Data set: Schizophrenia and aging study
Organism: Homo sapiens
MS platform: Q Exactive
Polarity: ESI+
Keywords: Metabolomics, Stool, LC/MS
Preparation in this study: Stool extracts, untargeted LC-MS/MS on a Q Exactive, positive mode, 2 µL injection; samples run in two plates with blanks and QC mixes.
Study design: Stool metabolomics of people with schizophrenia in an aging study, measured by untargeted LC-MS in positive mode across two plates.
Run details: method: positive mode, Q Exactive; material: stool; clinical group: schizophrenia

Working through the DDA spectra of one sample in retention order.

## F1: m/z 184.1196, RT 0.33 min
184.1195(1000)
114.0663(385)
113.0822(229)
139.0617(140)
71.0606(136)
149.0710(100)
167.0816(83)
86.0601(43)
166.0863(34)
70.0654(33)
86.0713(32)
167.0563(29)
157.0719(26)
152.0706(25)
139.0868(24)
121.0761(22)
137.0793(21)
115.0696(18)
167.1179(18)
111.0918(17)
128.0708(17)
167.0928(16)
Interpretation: C7H14N5O+; most likely C7H13N5O as [M+H]+. No structure assigned.
Peak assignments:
70.0654 C4H8N+
71.0606 C3H7N2+
86.0601 C4H8NO+
86.0713 C3H8N3+
111.0918 C6H11N2+
113.0822 C4H9N4+
114.0663 C4H8N3O+
139.0617 C5H7N4O+
167.0928 C7H11N4O+
184.1195 C7H14N5O+ (precursor)

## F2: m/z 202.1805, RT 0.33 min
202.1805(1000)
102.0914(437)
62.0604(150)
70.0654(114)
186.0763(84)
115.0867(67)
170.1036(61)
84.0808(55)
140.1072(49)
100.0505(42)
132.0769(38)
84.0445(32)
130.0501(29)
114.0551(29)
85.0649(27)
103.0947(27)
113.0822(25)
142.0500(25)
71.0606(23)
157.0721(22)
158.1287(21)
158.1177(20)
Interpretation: Composition C11H24NO2+; not identified further.
Possible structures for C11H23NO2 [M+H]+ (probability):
4-Hydroxy-1-(2-hydroxyethyl)-2,2,6,6-tetramethylpiperidine, CC1(C)CC(O)CC(C)(C)N1CCO (10%)
something else (90%)
Peak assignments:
62.0604 C2H8NO+
70.0654 C4H8N+
84.0445 C4H6NO+
84.0808 C5H10N+
85.0649 C5H9O+
102.0914 C5H12NO+
140.1072 C8H14NO+
158.1177 C8H16NO2+
202.1805 C11H24NO2+ (precursor)

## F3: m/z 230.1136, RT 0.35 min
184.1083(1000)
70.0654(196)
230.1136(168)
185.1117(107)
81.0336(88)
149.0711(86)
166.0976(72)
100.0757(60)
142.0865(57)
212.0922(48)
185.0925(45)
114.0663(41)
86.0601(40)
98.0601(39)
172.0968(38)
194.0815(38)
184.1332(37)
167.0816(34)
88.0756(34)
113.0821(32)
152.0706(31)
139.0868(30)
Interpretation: C9H16N3O4+; most likely C9H15N3O4 as [M+H]+. No structure assigned. Class: Carboxylic acids and derivatives.
Peak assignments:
70.0654 C4H8N+
81.0336 C5H5O+
100.0757 C5H10NO+
114.0663 C4H8N3O+
142.0865 C7H12NO2+
149.0711 C8H9N2O+
166.0976 C8H12N3O+
184.1083 C8H14N3O2+
185.0925 C8H13N2O3+
230.1136 C9H16N3O4+ (precursor)

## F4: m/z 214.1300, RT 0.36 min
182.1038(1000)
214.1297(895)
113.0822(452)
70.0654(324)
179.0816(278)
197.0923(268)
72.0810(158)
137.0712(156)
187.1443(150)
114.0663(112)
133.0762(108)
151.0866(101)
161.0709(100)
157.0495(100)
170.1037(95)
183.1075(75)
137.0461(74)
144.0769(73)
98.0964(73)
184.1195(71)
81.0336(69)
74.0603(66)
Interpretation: C8H16N5O2+; most likely C8H15N5O2 as [M+H]+. No structure assigned.
Peak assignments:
70.0654 C4H8N+
72.0810 C4H10N+
74.0603 C3H8NO+
81.0336 C5H5O+
98.0964 C6H12N+
113.0822 C4H9N4+
114.0663 C4H8N3O+
137.0461 C5H5N4O+
137.0712 C7H9N2O+
144.0769 C5H10N3O2+
170.1037 C6H12N5O+
182.1038 C7H12N5O+
184.1195 C7H14N5O+
214.1297 C8H16N5O2+ (precursor)

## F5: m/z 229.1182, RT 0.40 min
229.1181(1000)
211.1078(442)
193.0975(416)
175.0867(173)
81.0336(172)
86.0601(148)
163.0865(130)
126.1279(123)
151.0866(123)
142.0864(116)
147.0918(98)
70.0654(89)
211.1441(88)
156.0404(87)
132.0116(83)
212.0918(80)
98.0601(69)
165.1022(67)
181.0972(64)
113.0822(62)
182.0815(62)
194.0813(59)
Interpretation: Composition C10H17N2O4+; not identified further.
Peak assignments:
70.0654 C4H8N+
81.0336 C5H5O+
86.0601 C4H8NO+
98.0601 C5H8NO+
126.1279 C8H16N+
142.0864 C7H12NO2+
147.0918 C9H11N2+
151.0866 C8H11N2O+
163.0865 C9H11N2O+
165.1022 C9H13N2O+
175.0867 C10H11N2O+
181.0972 C9H13N2O2+
182.0815 C9H12NO3+
193.0975 C10H13N2O2+
194.0813 C10H12NO3+
211.1078 C10H15N2O3+
212.0918 C10H14NO4+
229.1181 C10H17N2O4+ (precursor)

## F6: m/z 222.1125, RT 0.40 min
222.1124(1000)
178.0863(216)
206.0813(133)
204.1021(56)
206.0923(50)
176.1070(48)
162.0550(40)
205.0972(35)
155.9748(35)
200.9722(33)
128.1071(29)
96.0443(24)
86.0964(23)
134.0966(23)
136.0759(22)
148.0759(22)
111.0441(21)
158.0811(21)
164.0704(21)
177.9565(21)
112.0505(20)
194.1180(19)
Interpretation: Composition C12H16NO3+; not identified further.
Peak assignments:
86.0964 C5H12N+
96.0443 C5H6NO+
111.0441 C6H7O2+
134.0966 C9H12N+
136.0759 C8H10NO+
148.0759 C9H10NO+
158.0811 C7H12NO3+
162.0550 C9H8NO2+
164.0704 C9H10NO2+
176.1070 C11H14NO+
178.0863 C10H12NO2+
194.1180 C11H16NO2+
204.1021 C12H14NO2+
206.0813 C11H12NO3+
222.1124 C12H16NO3+ (precursor)

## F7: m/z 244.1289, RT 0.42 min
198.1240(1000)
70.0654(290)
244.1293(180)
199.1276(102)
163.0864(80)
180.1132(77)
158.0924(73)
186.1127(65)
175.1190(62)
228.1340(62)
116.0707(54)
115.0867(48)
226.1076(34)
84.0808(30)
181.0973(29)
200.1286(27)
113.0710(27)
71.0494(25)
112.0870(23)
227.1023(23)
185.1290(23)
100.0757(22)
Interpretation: Composition C10H18N3O4+; not identified further.
Peak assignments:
70.0654 C4H8N+
115.0867 C5H11N2O+
116.0707 C5H10NO2+
158.0924 C6H12N3O2+
163.0864 C9H11N2O+
180.1132 C9H14N3O+
186.1127 C9H16NO3+
198.1240 C9H16N3O2+
244.1293 C10H18N3O4+ (precursor)

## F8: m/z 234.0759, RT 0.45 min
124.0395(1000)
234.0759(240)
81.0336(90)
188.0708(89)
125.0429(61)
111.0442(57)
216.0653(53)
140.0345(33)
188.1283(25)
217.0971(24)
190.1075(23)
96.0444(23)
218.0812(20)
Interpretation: C12H12NO4+; most likely C12H11NO4 as [M+H]+. No structure assigned.
Peak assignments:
81.0336 C5H5O+
111.0442 C6H7O2+
124.0395 C6H6NO2+
188.0708 C11H10NO2+
216.0653 C12H10NO3+
234.0759 C12H12NO4+ (precursor)

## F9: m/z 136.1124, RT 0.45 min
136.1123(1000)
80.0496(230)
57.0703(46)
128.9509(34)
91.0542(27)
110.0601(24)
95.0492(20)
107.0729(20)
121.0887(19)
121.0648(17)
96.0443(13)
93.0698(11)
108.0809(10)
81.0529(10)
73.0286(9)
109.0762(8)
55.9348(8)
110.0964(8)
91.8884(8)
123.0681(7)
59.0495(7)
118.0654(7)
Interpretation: Composition C9H14N+; not identified further.
Peak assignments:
57.0703 C4H9+
80.0496 C5H6N+
91.0542 C7H7+
93.0698 C7H9+
108.0809 C7H10N+
136.1123 C9H14N+ (precursor)

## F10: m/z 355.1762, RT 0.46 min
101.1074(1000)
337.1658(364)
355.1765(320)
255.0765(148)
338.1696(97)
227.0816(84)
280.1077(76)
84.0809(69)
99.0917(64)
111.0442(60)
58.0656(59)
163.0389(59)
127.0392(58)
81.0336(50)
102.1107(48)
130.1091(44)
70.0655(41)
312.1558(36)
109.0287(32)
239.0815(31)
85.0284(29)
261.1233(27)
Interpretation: C19H23N4O3+; most likely C19H22N4O3 as [M+H]+. No structure assigned.
Peak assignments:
58.0656 C3H8N+
70.0655 C4H8N+
81.0336 C5H5O+
84.0809 C5H10N+
99.0917 C5H11N2+
101.1074 C5H13N2+
111.0442 C6H7O2+
127.0392 C6H7O3+
163.0389 C9H7O3+
227.0816 C13H11N2O2+
255.0765 C14H11N2O3+
280.1077 C16H14N3O2+
337.1658 C19H21N4O2+
355.1765 C19H23N4O3+ (precursor)

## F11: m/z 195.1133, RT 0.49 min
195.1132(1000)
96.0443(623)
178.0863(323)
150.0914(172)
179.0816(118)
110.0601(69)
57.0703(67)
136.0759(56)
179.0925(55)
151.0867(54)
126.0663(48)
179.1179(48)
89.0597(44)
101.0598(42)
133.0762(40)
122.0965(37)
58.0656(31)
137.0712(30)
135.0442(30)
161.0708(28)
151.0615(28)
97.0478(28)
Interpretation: Composition C10H15N2O2+; not identified further.
Peak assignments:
57.0703 C4H9+
58.0656 C3H8N+
96.0443 C5H6NO+
101.0598 C5H9O2+
110.0601 C6H8NO+
122.0965 C8H12N+
133.0762 C8H9N2+
135.0442 C8H7O2+
136.0759 C8H10NO+
137.0712 C7H9N2O+
150.0914 C9H12NO+
151.0867 C8H11N2O+
161.0708 C9H9N2O+
178.0863 C10H12NO2+
179.0816 C9H11N2O2+
195.1132 C10H15N2O2+ (precursor)

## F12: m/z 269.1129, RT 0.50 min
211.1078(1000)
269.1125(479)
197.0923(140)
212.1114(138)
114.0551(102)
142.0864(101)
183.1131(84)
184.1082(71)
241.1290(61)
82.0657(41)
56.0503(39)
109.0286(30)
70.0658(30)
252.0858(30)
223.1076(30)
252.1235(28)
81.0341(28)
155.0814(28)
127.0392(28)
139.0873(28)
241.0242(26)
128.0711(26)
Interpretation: Composition C12H17N2O5+; not identified further.
Peak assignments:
82.0657 C5H8N+
114.0551 C5H8NO2+
142.0864 C7H12NO2+
183.1131 C9H15N2O2+
197.0923 C9H13N2O3+
211.1078 C10H15N2O3+
269.1125 C12H17N2O5+ (precursor)

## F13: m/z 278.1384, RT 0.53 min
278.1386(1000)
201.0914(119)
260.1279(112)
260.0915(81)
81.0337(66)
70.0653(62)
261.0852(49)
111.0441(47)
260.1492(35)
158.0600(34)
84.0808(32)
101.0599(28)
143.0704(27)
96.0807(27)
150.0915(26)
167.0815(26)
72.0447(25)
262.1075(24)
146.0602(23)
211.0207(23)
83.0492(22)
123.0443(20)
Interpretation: Composition C15H20NO4+; not identified further.
Peak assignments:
70.0653 C4H8N+
72.0447 C3H6NO+
81.0337 C5H5O+
83.0492 C5H7O+
84.0808 C5H10N+
96.0807 C6H10N+
101.0599 C5H9O2+
111.0441 C6H7O2+
123.0443 C7H7O2+
143.0704 C7H11O3+
146.0602 C9H8NO+
150.0915 C9H12NO+
158.0600 C10H8NO+
201.0914 C13H13O2+
260.1279 C15H18NO3+
262.1075 C14H16NO4+
278.1386 C15H20NO4+ (precursor)

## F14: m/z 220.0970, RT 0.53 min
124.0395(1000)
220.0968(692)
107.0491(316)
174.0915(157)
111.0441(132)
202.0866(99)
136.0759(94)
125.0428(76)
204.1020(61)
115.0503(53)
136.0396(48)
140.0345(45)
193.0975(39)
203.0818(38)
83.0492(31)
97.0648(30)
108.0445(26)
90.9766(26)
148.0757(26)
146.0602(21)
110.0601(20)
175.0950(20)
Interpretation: Composition C12H14NO3+; not identified further.
Peak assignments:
107.0491 C7H7O+
111.0441 C6H7O2+
124.0395 C6H6NO2+
136.0396 C7H6NO2+
136.0759 C8H10NO+
140.0345 C6H6NO3+
174.0915 C11H12NO+
202.0866 C12H12NO2+
220.0968 C12H14NO3+ (precursor)

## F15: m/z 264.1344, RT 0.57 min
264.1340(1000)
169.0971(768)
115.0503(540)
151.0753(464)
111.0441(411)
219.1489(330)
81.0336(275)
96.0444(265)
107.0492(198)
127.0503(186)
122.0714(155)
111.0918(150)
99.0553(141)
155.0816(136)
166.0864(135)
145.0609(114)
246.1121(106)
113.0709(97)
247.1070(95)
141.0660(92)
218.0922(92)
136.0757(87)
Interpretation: Ion formula probably C13H18N3O3+.
Peak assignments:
81.0336 C5H5O+
96.0444 C5H6NO+
99.0553 C4H7N2O+
107.0492 C7H7O+
111.0441 C6H7O2+
111.0918 C6H11N2+
113.0709 C5H9N2O+
115.0503 C4H7N2O2+
122.0714 C6H8N3+
127.0503 C5H7N2O2+
136.0757 C8H10NO+
141.0660 C6H9N2O2+
145.0609 C5H9N2O3+
151.0753 C9H11O2+
155.0816 C7H11N2O2+
166.0864 C9H12NO2+
169.0971 C8H13N2O2+
218.0922 C11H12N3O2+
247.1070 C13H15N2O3+
264.1340 C13H18N3O3+ (precursor)

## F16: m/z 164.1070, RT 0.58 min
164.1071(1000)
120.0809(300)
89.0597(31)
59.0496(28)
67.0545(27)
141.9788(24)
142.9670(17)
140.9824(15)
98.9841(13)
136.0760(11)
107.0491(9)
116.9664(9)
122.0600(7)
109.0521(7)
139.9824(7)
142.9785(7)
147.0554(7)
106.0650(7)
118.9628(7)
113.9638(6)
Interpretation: Composition C10H14NO+; not identified further.
Possible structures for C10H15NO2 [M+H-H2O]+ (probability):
N-Phenyldiethanolamine, OCCN(CCO)c1ccccc1 (18%)
something else (82%)
Peak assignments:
59.0496 C3H7O+
67.0545 C5H7+
120.0809 C8H10N+
164.1071 C10H14NO+ (precursor)

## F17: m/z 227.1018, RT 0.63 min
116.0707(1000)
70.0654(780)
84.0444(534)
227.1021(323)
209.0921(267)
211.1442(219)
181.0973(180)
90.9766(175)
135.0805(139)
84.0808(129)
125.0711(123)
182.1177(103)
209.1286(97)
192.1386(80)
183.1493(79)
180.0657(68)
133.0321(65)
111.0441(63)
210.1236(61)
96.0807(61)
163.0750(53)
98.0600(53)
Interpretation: C10H15N2O4+; most likely C10H14N2O4 as [M+H]+. No structure assigned. Class: Carboxylic acids and derivatives.
Possible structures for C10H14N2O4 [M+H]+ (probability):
PyroGlu-Pro, O=C1CCC(C(=O)N2CCCC2C(=O)O)N1 (19%)
O=C(O)C1CCC(=O)N1C(=O)C1CCCN1 (6%)
something else (75%)
Peak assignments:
70.0654 C4H8N+
84.0444 C4H6NO+
84.0808 C5H10N+
96.0807 C6H10N+
98.0600 C5H8NO+
111.0441 C6H7O2+
116.0707 C5H10NO2+
125.0711 C6H9N2O+
135.0805 C9H11O+
180.0657 C9H10NO3+
181.0973 C9H13N2O2+
209.0921 C10H13N2O3+
227.1021 C10H15N2O4+ (precursor)

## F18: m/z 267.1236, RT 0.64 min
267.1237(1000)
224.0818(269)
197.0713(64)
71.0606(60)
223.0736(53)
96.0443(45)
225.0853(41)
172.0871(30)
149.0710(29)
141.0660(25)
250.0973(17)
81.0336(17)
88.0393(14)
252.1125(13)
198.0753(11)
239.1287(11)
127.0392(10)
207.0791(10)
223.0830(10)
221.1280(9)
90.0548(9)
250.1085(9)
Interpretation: Ion formula probably C15H15N4O+.
Peak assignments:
71.0606 C3H7N2+
81.0336 C5H5O+
96.0443 C5H6NO+
149.0710 C8H9N2O+
172.0871 C10H10N3+
197.0713 C12H9N2O+
223.0736 C13H9N3O+•
224.0818 C13H10N3O+
250.0973 C15H12N3O+
267.1237 C15H15N4O+ (precursor)

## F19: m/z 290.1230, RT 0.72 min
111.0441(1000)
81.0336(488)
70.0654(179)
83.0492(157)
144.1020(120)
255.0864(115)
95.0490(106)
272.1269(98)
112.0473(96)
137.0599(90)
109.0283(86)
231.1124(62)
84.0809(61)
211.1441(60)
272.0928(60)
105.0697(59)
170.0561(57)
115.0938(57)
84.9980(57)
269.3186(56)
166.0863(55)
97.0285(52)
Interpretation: C12H20NO7+; most likely C12H16O7 as [M+NH4]+. No structure assigned.
Peak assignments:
81.0336 C5H5O+
83.0492 C5H7O+
95.0490 C6H7O+
97.0285 C5H5O2+
105.0697 C8H9+
109.0283 C6H5O2+
111.0441 C6H7O2+
137.0599 C8H9O2+
166.0863 C9H12NO2+
255.0864 C12H15O6+

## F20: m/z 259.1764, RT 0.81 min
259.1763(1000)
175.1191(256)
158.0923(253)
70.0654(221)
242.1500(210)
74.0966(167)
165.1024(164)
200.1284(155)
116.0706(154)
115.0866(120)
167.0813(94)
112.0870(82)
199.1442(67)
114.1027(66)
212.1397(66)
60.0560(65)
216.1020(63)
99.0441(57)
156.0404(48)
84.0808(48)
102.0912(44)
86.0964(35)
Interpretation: C11H23N4O3+; most likely C11H22N4O3 as [M+H]+. No structure assigned.
Peak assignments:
70.0654 C4H8N+
74.0966 C4H12N+
84.0808 C5H10N+
86.0964 C5H12N+
99.0441 C5H7O2+
102.0912 C5H12NO+
112.0870 C5H10N3+
114.1027 C5H12N3+
115.0866 C5H11N2O+
116.0706 C5H10NO2+
158.0923 C6H12N3O2+
165.1024 C9H13N2O+
167.0813 C8H11N2O2+
175.1191 C6H15N4O2+
199.1442 C10H19N2O2+
200.1284 C10H18NO3+
212.1397 C10H18N3O2+
242.1500 C11H20N3O3+
259.1763 C11H23N4O3+ (precursor)

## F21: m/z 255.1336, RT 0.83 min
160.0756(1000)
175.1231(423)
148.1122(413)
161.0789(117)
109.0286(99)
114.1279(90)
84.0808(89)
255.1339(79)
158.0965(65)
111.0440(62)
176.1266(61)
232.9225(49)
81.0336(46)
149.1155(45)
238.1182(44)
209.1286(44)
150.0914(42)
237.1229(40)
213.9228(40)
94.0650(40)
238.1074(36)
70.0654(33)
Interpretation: Ion formula probably C12H19N2O4+.
Peak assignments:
81.0336 C5H5O+
84.0808 C5H10N+
109.0286 C6H5O2+
111.0440 C6H7O2+
114.1279 C7H16N+
148.1122 C10H14N+
150.0914 C9H12NO+
158.0965 C11H12N+
160.0756 C10H10NO+
175.1231 C11H15N2+
209.1286 C11H17N2O2+
237.1229 C12H17N2O3+
255.1339 C12H19N2O4+ (precursor)

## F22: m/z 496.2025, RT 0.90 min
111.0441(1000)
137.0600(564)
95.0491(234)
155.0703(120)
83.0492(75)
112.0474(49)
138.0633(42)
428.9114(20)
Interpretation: C20H34NO13+; most likely C20H30O13 as [M+NH4]+. No structure assigned.
Peak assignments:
83.0492 C5H7O+
95.0491 C6H7O+
111.0441 C6H7O2+
137.0600 C8H9O2+
155.0703 C8H11O3+

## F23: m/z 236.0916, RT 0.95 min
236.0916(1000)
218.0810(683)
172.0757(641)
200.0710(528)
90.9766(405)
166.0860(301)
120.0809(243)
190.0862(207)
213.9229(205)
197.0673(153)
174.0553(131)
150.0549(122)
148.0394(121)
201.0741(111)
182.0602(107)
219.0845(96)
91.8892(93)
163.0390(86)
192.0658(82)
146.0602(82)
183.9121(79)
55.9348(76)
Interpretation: C12H14NO4+; most likely C12H13NO4 as [M+H]+. No structure assigned.
Peak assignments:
120.0809 C8H10N+
146.0602 C9H8NO+
148.0394 C8H6NO2+
150.0549 C8H8NO2+
163.0390 C9H7O3+
166.0860 C9H12NO2+
172.0757 C11H10NO+
174.0553 C10H8NO2+
182.0602 C12H8NO+
190.0862 C11H12NO2+
192.0658 C10H10NO3+
200.0710 C12H10NO2+
218.0810 C12H12NO3+
236.0916 C12H14NO4+ (precursor)

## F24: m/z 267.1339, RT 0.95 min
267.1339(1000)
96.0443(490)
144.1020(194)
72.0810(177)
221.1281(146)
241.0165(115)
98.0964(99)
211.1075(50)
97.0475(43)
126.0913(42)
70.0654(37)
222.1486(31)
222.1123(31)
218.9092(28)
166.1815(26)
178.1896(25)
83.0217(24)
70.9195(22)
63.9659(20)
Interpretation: C13H19N2O4+; most likely C13H18N2O4 as [M+H]+. No structure assigned. Class: Carboxylic acids and derivatives.
Possible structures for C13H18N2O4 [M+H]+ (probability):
2-(2-pyridin-3-yloxypropanoylamino)pentanoic acid, CCCC(NC(=O)C(C)Oc1cccnc1)C(=O)O (11%)
3-methyl-2-(2-pyridin-3-yloxypropanoylamino)butanoic acid, CC(Oc1cccnc1)C(=O)NC(C(=O)O)C(C)C (7%)
something else (82%)
Peak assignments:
70.0654 C4H8N+
72.0810 C4H10N+
96.0443 C5H6NO+
98.0964 C6H12N+
126.0913 C7H12NO+
144.1020 C7H14NO2+
211.1075 C10H15N2O3+
221.1281 C12H17N2O2+
222.1123 C12H16NO3+
267.1339 C13H19N2O4+ (precursor)

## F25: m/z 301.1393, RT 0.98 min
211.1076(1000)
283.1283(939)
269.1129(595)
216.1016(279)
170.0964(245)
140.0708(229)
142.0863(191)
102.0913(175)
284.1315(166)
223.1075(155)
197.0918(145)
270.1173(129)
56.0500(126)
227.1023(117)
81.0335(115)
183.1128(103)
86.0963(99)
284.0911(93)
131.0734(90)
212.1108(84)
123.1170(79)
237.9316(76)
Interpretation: C13H21N2O6+; most likely C13H20N2O6 as [M+H]+. No structure assigned.
Peak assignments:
56.0500 C3H6N+
81.0335 C5H5O+
86.0963 C5H12N+
102.0913 C5H12NO+
123.1170 C9H15+
140.0708 C7H10NO2+
142.0863 C7H12NO2+
170.0964 C12H12N+
183.1128 C9H15N2O2+
197.0918 C9H13N2O3+
211.1076 C10H15N2O3+
223.1075 C11H15N2O3+
227.1023 C10H15N2O4+
269.1129 C12H17N2O5+
283.1283 C13H19N2O5+
